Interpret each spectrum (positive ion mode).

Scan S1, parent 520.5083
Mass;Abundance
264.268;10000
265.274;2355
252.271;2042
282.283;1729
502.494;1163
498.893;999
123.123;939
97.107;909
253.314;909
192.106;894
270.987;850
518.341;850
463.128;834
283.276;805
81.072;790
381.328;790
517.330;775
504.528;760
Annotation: Head-group and chain ions give ceramide: Cer 18:1;O2/16:0, C34H67NO3, [M+H-H2O]+. Retention 12.6 min.
Peak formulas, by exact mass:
m/z 264.268 C18H34N+
m/z 502.494 C34H64NO+ (loss of H2O)

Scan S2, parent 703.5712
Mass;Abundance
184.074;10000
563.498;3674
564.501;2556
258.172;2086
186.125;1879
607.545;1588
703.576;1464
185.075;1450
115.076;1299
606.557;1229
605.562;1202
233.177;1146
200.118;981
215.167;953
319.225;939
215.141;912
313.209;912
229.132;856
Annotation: SM 34:1;O2, C39H79N2O6P, [M+H]+; sphingomyelin by its class-specific fragments. Sum composition; the individual chains are not resolved. Retention 10.4 min.
Peak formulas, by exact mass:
m/z 115.076 C6H11O2+
m/z 184.074 C5H15NO4P+
m/z 215.141 C10H19N2O3+
m/z 606.557 C35H77NO4P+ (loss of C4H3NO2)
m/z 703.576 precursor

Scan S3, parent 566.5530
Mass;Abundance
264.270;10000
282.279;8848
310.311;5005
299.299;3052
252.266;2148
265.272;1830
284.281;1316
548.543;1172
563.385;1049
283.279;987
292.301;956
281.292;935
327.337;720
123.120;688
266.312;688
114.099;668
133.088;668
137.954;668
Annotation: [M+H]+ of Cer 18:1;O2/18:0, C36H71NO3 (rule-based lipid annotation). Retention 11.1 min.
Peak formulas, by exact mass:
m/z 264.270 C18H34N+
m/z 282.279 C18H36NO+
m/z 292.301 C20H38N+
m/z 310.311 C20H40NO+
m/z 548.543 C36H70NO2+ (loss of H2O)

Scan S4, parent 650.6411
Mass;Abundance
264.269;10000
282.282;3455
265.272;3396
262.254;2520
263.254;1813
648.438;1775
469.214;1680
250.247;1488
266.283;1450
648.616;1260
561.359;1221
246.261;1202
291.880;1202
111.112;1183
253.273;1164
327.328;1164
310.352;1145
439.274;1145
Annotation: ceramide; Cer 18:1;O2/24:0; C42H83NO3; [M+H]+. Retention 10.4 min.
Peak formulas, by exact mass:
m/z 262.254 C18H32N+
m/z 264.269 C18H34N+
m/z 266.283 C18H36N+
m/z 327.328 C21H43O2+

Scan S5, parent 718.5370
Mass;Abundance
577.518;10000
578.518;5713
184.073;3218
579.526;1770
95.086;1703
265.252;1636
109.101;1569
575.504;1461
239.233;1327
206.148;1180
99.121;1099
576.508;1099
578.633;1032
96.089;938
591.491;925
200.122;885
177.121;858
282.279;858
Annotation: Ion formula C39H77NO8P+; adduct and structure open. Likely class: Glycerophospholipids. Confidence 1.00. Retention 10.3 min.
Peak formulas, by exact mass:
m/z 95.086 C7H11+
m/z 109.101 C8H13+
m/z 184.073 C5H15NO4P+
m/z 265.252 C18H33O+
m/z 282.279 C18H36NO+
m/z 575.504 C37H67O4+
m/z 576.508 C33H71NO4P+
m/z 577.518 C37H69O4+
m/z 578.518 C36H68NO4+
m/z 591.491 C37H68O3P+

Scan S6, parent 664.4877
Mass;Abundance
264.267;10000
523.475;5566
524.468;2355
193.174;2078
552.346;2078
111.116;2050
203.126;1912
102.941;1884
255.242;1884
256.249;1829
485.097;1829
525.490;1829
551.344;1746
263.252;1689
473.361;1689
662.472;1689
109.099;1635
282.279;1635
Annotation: phosphatidylethanolamine; PE 30:0; C35H70NO8P; [M+H]+. Retention 10.6 min.
Peak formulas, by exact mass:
m/z 111.116 C8H15+
m/z 264.267 C18H34N+
m/z 282.279 C18H36NO+
m/z 523.475 C33H63O4+
m/z 524.468 C32H62NO4+
m/z 525.490 C33H65O4+

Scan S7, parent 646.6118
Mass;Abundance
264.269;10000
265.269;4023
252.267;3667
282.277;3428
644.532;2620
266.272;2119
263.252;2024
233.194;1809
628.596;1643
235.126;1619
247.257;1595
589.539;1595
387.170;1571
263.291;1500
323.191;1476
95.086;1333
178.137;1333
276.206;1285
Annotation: Cer 18:1;O2/24:2, C42H79NO3, [M+H]+; ceramide by its class-specific fragments. Retention 11.0 min.
Peak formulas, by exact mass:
m/z 95.086 C7H11+
m/z 252.267 C17H34N+
m/z 264.269 C18H34N+
m/z 282.277 C18H36NO+

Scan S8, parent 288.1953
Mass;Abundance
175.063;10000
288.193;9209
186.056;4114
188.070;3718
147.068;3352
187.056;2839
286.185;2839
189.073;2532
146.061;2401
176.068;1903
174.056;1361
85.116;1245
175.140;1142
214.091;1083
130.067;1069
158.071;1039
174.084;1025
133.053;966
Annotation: Ion formula C18H26NO2+; adduct and structure open. Likely class: Quinolines and derivatives. Confidence 0.97. Retention 11.1 min.
Peak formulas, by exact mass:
m/z 146.061 C9H8NO+
m/z 174.056 C10H8NO2+
m/z 188.070 C11H10NO2+
m/z 288.193 precursor

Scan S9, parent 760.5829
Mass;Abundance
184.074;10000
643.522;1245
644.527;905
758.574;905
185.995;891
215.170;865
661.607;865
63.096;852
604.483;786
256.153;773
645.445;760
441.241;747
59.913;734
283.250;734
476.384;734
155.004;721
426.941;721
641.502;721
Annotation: Lipid: PC 34:1 (C42H82NO8P, [M+H]+). Only the total of carbons and double bonds is known. Retention 11.2 min.
Peak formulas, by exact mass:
m/z 184.074 C5H15NO4P+
m/z 185.995 C6H5NO4P+
m/z 256.153 C13H22NO4+
m/z 476.384 C26H55NO4P+
m/z 643.522 C41H72O3P+
m/z 644.527 C40H70NO5+
m/z 645.445 C35H66O8P+

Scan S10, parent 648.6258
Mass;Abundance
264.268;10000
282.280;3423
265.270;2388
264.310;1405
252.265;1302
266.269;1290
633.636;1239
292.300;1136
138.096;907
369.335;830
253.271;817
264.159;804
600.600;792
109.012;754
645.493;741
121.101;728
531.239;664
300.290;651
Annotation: [M+H]+ of Cer 18:1;O2/24:1, C42H81NO3 (rule-based lipid annotation). Double-bond positions are not determined. Retention 12.7 min.
Peak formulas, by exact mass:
m/z 121.101 C9H13+
m/z 264.268 C18H34N+
m/z 282.280 C18H36NO+
m/z 292.300 C20H38N+
m/z 300.290 C18H38NO2+
m/z 369.335 C23H45O3+

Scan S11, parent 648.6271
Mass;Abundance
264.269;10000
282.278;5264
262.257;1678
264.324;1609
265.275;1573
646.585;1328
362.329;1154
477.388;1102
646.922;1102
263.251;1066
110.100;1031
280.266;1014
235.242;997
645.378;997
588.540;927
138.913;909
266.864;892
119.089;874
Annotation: Cer 18:1;O2/24:1, C42H81NO3, [M+H]+; ceramide by its class-specific fragments. Double-bond positions are not determined. Retention 10.6 min.
Peak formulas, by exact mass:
m/z 235.242 C17H31+
m/z 264.269 C18H34N+
m/z 282.278 C18H36NO+

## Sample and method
Species named by the depositors: Homo sapiens
Mass spectrometer: maXis
Study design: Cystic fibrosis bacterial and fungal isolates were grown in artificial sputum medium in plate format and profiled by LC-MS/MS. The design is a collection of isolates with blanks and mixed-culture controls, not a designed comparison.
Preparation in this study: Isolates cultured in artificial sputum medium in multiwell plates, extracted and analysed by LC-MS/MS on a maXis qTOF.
Medium: artificial sputum medium
Material: culture
Study: CF Strains ASM Media
MassIVE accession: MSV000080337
